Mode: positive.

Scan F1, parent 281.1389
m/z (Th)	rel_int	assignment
81.070	7	C6H9+
83.086	7	C6H11+
95.086	7	C7H11+
97.101	7	C7H13+
99.044	9	C5H7O2+
107.086	6	C8H11+
113.060	4	C6H9O2+
133.065	100	C9H9O+
181.159	15	C12H21O+
Result: Ion formula C15H21O5+; adduct and structure open. tR 291 s.

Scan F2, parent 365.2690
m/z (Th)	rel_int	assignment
81.070	8	C6H9+
93.070	8	C7H9+
95.086	9	C7H11+
105.070	5	C8H9+
107.086	7	C8H11+
109.101	10	C8H13+
119.086	5	C9H11+
121.101	6	C9H13+
123.080	7	C8H11O+
123.117	5	C9H15+
137.096	7	C9H13O+
147.117	6	C11H15+
151.076	6	C9H11O2+
151.112	4	C10H15O+
159.117	5	C12H15+
161.096	5	C11H13O+
165.091	10	C10H13O2+
179.106	8	C11H15O2+
193.123	7	C12H17O2+
221.154	26	C14H21O2+
277.217	11	C18H29O2+
283.242	7	C21H31+
291.233	12	C19H31O2+
301.253	8	C21H33O+
319.264	10	C21H35O2+
329.248	26	C22H33O2+
347.258	100	C22H35O3+
365.268	26	C22H37O4+ precursor
Result: Likely formula C22H36O4 ([M+H]+, ion C22H37O4+). tR 293 s.

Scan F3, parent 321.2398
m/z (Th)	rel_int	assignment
81.070	10	C6H9+
83.086	6	C6H11+
85.065	4	C5H9O+
93.070	7	C7H9+
95.086	10	C7H11+
105.070	5	C8H9+
107.086	14	C8H11+
109.102	19	C8H13+
119.086	9	C9H11+
121.101	11	C9H13+
123.081	4	C8H11O+
123.117	5	C9H15+
133.101	6	C10H13+
135.117	6	C10H15+
147.117	4	C11H15+
149.133	16	C11H17+
158.949	4
175.148	12	C13H19+
187.149	5
285.223	11
303.231	15
321.241	100	C18H34NaO3+ precursor
Result: Ion formula C18H34NaO3+; adduct and structure open. Another ion of the same compound would help confirm this. tR 293 s.

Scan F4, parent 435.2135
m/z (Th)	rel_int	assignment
115.075	27	C6H11O2+
146.982	26	C2H5NaO4P+
203.044	5	C6H13NaO4P+
221.055	11	C6H15NaO5P+
321.144	100	C12H27NaO6P+
Result: Likely formula C18H37O8P ([M+Na]+, ion C18H37NaO8P+). Class: Organic phosphoric acids and derivatives. tR 294 s.
Chance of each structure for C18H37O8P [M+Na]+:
bis(2-butoxyethyl) 2-(4-oxobutoxy)ethyl phosphate, CCCCOCCOP(=O)(OCCOCCCC)OCCOCCCC=O, p=0.11
CCCCOCCOP(=O)(OCCOCCCC)OCCOC(=O)CCC (in silico), p=0.08
CCCCOCCOP(=O)(OCCOCCCC)OCCOC(=O)C(C)C (in silico), p=0.03
something else, p=0.78

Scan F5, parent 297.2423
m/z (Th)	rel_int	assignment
81.070	16	C6H9+
83.086	14	C6H11+
95.049	10	C6H7O+
95.086	33	C7H11+
97.101	10	C7H13+
107.086	15	C8H11+
109.101	84	C8H13+
111.081	11	C7H11O+
111.117	10	C8H15+
121.101	23	C9H13+
123.117	25	C9H15+
135.117	14	C10H15+
137.096	37	C9H13O+
137.133	12	C10H17+
139.112	15	C9H15O+
149.133	35	C11H17+
151.112	10	C10H15O+
151.148	11	C11H19+
203.180	14	C15H23+
221.190	8	C15H25O+
232.928	21
233.227	21	C17H29+
241.136	13
243.210	11	C18H27+
250.938	17
261.222	20	C18H29O+
279.232	100	C18H31O2+
297.243	14	C18H33O3+ precursor
Result: Ion formula C18H33O3+; adduct and structure open. tR 297 s.

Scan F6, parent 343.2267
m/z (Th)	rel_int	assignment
81.070	10	C6H9+
93.070	6	C7H9+
95.016	5
95.049	17	C6H7O+
95.086	8	C7H11+
105.034	11	C7H5O+
109.101	100	C8H13+
117.070	5	C9H9+
121.101	4	C9H13+
127.112	9	C8H15O+
135.081	8	C9H11O+
145.101	6	C11H13+
163.075	10	C10H11O2+
169.101	6	C13H13+
221.153	5	C14H21O2+
273.185	13	C18H25O2+
282.278	6
343.226	13	C22H31O3+ precursor
Result: Ion formula C22H31O3+; adduct and structure open. tR 297 s.

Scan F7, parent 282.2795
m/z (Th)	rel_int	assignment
81.070	23	C6H9+
83.086	42	C6H11+
85.101	9	C6H13+
86.060	7	C4H8NO+
93.070	10	C7H9+
95.086	28	C7H11+
97.065	11	C6H9O+
97.101	42	C7H13+
100.076	14	C5H10NO+
107.086	11	C8H11+
109.101	18	C8H13+
111.081	14	C7H11O+
111.117	20	C8H15+
114.092	15	C6H12NO+
121.101	21	C9H13+
123.117	10	C9H15+
125.096	9	C8H13O+
125.132	6	C9H17+
128.107	9	C7H14NO+
135.117	24	C10H15+
139.112	7	C9H15O+
149.133	17	C11H17+
163.148	11
177.164	7
191.180	6
247.242	31	C18H31+
265.253	27	C18H33O+
282.279	100	C18H36NO+ precursor
Result: Ion formula C18H36NO+; adduct and structure open. Class: Fatty Acyls. tR 298 s.

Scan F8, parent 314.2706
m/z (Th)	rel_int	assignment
81.070	9	C6H9+
83.086	7	C6H11+
93.070	5	C7H9+
95.049	15	C6H7O+
95.085	16	C7H11+
100.076	5
107.085	7	C8H11+
109.101	27	C8H13+
121.102	9	C9H13+
123.117	8	C9H15+
133.101	5	C10H13+
135.117	7	C10H15+
137.096	11	C9H13O+
137.133	6	C10H17+
139.112	6	C9H15O+
149.133	15	C11H17+
151.149	6	C11H19+
173.133	5
203.180	7	C15H23+
221.190	9	C15H25O+
233.227	10	C17H29+
243.211	5	C18H27+
255.160	6
261.221	12	C18H29O+
273.148	5
279.232	100	C18H31O2+
296.295	45
297.243	27	C18H33O3+
Result: Likely formula C18H32O3 ([M+NH4]+, ion C18H36NO3+). tR 299 s.

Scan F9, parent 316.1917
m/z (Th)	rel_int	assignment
88.076	20	C4H10NO+
106.086	43	C4H12NO2+
116.071	100	C5H10NO2+
120.045	35	C7H6NO+
134.081	16	C5H12NO3+
186.091	6	C12H12NO+
254.191	6	C18H24N+
255.233	7
270.185	12	C18H24NO+
272.201	7	C18H26NO+
298.180	7	C19H24NO2+
316.192	11	C19H26NO3+ precursor
Result: Ion formula C19H26NO3+; adduct and structure open. tR 300 s.

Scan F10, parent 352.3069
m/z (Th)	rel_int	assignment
83.086	4	C6H11+
85.101	26	C6H13+
89.060	100
107.070	8	C4H11O3+
133.086	43
151.097	7	C6H15O4+
177.112	10
195.123	38	C8H19O5+
335.280	51	C18H39O5+
Result: Likely formula C18H38O5 ([M+NH4]+, ion C18H42NO5+). Class: Organooxygen compounds. tR 300 s.
Chance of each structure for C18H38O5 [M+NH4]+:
2-[2-[2-(2-decoxyethoxy)ethoxy]ethoxy]ethanol, CCCCCCCCCCOCCOCCOCCOCCO, p=0.37
2-[2-[2-[2-(8-methylnonoxy)ethoxy]ethoxy]ethoxy]ethanol, CC(C)CCCCCCCOCCOCCOCCOCCO, p=0.05
something else, p=0.58

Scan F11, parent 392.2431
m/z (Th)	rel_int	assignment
81.070	6	C6H9+
93.070	5	C7H9+
95.086	6	C7H11+
120.081	100	C8H10N+
146.060	6	C9H8NO+
149.024	14	C8H5O3+
149.133	11	C11H17+
150.027	9
167.143	6	C11H19O+
180.102	27	C10H14NO2+
206.082	4	C11H12NO3+
314.212	6	C20H28NO2+
332.222	40	C20H30NO3+
392.241	11	C22H34NO5+ precursor
Result: Likely formula C22H33NO5 ([M+H]+, ion C22H34NO5+). tR 301 s.

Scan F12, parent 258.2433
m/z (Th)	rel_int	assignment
85.101	5	C6H13+
109.101	4	C8H13+
212.238	8	C14H30N+
230.248	100	C14H32NO+
240.233	35	C15H30NO+
240.268	13
241.217	8	C15H29O2+
258.243	94	C15H32NO2+ precursor
Result: Ion formula C15H32NO2+; adduct and structure open. tR 302 s.

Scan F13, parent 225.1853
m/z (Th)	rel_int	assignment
79.054	2	C6H7+
81.070	11	C6H9+
83.049	3	C5H7O+
83.086	5	C6H11+
85.029	17	C4H5O2+
95.086	7	C7H11+
97.065	5	C6H9O+
97.101	4	C7H13+
99.044	26	C5H7O2+
101.096	8	C6H13O+
101.950	2
107.086	2	C8H11+
109.065	3	C7H9O+
109.101	6	C8H13+
113.060	7	C6H9O2+
121.102	2	C9H13+
123.081	2	C8H11O+
123.117	4	C9H15+
125.096	13	C8H13O+
127.076	40	C7H11O2+
139.112	5	C9H15O+
141.091	2	C8H13O2+
151.112	2	C10H15O+
155.107	3	C9H15O2+
167.144	3	C11H19O+
179.179	2	C13H23+
207.175	7	C14H23O+
225.185	100	C14H25O2+ precursor
Result: Likely formula C14H24O2 ([M+H]+, ion C14H25O2+). tR 303 s.

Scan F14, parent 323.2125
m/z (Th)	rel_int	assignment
91.054	100	C7H7+
106.065	5	C7H8N+
120.081	4	C8H10N+
181.101	10	C14H13+
198.128	48	C14H16N+
305.259	11
323.213	53	C21H27N2O+ precursor
Result: Likely formula C21H26N2O ([M+H]+, ion C21H27N2O+). Class: Benzene and substituted derivatives. tR 303 s.
Chance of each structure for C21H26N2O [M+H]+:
3-Cyclohexyl-1,1-dibenzylurea, O=C(NC1CCCCC1)N(Cc1ccccc1)Cc1ccccc1, p=0.35
something else, p=0.65

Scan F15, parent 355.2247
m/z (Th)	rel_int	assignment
83.086	21	C6H11+
98.984	28	H4O4P+
101.096	31	C6H13O+
125.000	7	C2H6O4P+
143.011	17	C2H8O5P+
199.073	100	C6H16O5P+
255.136	23	C10H24O5P+
299.162	10	C12H28O6P+
355.224	10	C16H36O6P+ precursor
Result: Likely formula C16H35O6P ([M+H]+, ion C16H36O6P+). Class: Organic phosphoric acids and derivatives. tR 306 s.
Chance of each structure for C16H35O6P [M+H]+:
CCCCOCCOP(=O)(OCCCC)OCCOCCCC (in silico), p=0.22
something else, p=0.78

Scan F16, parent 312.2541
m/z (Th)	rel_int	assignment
89.060	26
93.070	5	C7H9+
95.049	10	C6H7O+
121.065	40	C8H9O+
165.091	12	C10H13O2+
183.102	100	C10H15O3+
Result: Ion formula C18H34NO3+; adduct and structure open. tR 310 s.

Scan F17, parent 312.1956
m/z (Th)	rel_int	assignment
130.065	100	C9H8N+
266.191	19	C19H24N+
294.186	13	C20H24NO+
312.196	31	C20H26NO2+ precursor
Result: Ion formula C20H26NO2+; adduct and structure open. Class: Indoles and derivatives. tR 314 s.

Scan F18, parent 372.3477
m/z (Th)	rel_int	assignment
81.070	58	C6H9+
83.086	92	C6H11+
85.101	16	C6H13+
93.070	12	C7H9+
95.086	67	C7H11+
97.101	100	C7H13+
107.086	13	C8H11+
109.101	40	C8H13+
111.117	58	C8H15+
119.086	12	C9H11+
121.101	22	C9H13+
123.117	26	C9H15+
125.132	21	C9H17+
133.101	18	C10H13+
135.117	20	C10H15+
137.132	14	C10H17+
147.117	21	C11H15+
149.133	15	C11H17+
161.133	14	C12H17+
163.148	11	C12H19+
175.148	15	C13H19+
189.164	11	C14H21+
301.289	23	C22H37+
319.300	49	C22H39O+
336.327	17	C22H42NO+
337.311	15	C22H41O2+
354.337	35	C22H44NO2+
355.321	29	C22H43O3+
Result: Ion formula C22H46NO3+; adduct and structure open. tR 316 s.

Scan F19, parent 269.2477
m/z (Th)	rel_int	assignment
81.070	19	C6H9+
83.086	28	C6H11+
85.065	10	C5H9O+
93.070	5	C7H9+
95.086	35	C7H11+
97.101	19	C7H13+
99.081	4	C6H11O+
107.086	18	C8H11+
109.101	100	C8H13+
111.117	23	C8H15+
121.101	22	C9H13+
123.117	73	C9H15+
125.133	4	C9H17+
127.112	24	C8H15O+
135.117	21	C10H15+
137.133	43	C10H17+
149.133	29
151.148	14	C11H19+
163.148	24
165.164	4	C12H21+
177.164	14
191.180	30	C14H23+
193.195	8	C14H25+
233.227	19	C17H29+
269.248	17	C17H33O2+ precursor
Result: Ion formula C17H33O2+; adduct and structure open. tR 319 s.

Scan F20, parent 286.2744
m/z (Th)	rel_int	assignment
81.070	13	C6H9+
83.086	27	C6H11+
85.065	10	C5H9O+
93.070	4	C7H9+
95.086	30	C7H11+
97.101	18	C7H13+
99.081	5	C6H11O+
107.086	11	C8H11+
109.101	100	C8H13+
111.117	24	C8H15+
121.101	18	C9H13+
123.117	76	C9H15+
125.133	4	C9H17+
127.112	31	C8H15O+
135.117	19	C10H15+
137.133	48	C10H17+
149.133	27	C11H17+
151.148	15	C11H19+
163.148	27
165.164	6
177.164	16
191.180	29	C14H23+
193.195	9	C14H25+
207.211	5	C15H27+
233.227	35	C17H29+
251.238	5	C17H31O+
268.300	5
269.248	88	C17H33O2+
Result: Likely formula C17H32O2 ([M+NH4]+, ion C17H36NO2+). tR 320 s.

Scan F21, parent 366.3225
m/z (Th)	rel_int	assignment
85.065	29	C5H9O+
85.101	18	C6H13+
89.060	100
107.049	5	C7H7O+
107.070	8	C4H11O3+
133.086	46
149.024	6
151.097	7	C6H15O4+
177.112	13
195.123	54	C8H19O5+
243.232	6
349.296	51	C19H41O5+
349.338	4
Result: Likely formula C19H40O5 ([M+NH4]+, ion C19H44NO5+). tR 324 s.
Chance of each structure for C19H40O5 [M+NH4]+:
2-[2-[2-(2-undecoxyethoxy)ethoxy]ethoxy]ethanol, CCCCCCCCCCCOCCOCCOCCOCCO, p=0.49
something else, p=0.51

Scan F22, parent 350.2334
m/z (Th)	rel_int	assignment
99.044	100	C5H7O2+
227.201	13	C14H27O2+
235.170	24	C15H23O2+
333.279	10
Result: Ion formula C20H32NO4+; adduct and structure open. tR 325 s.

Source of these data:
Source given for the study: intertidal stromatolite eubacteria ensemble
Instrument: Q Exactive
Preparation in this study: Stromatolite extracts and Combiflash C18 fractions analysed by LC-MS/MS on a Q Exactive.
Sample: setting: intertidal pool
Title: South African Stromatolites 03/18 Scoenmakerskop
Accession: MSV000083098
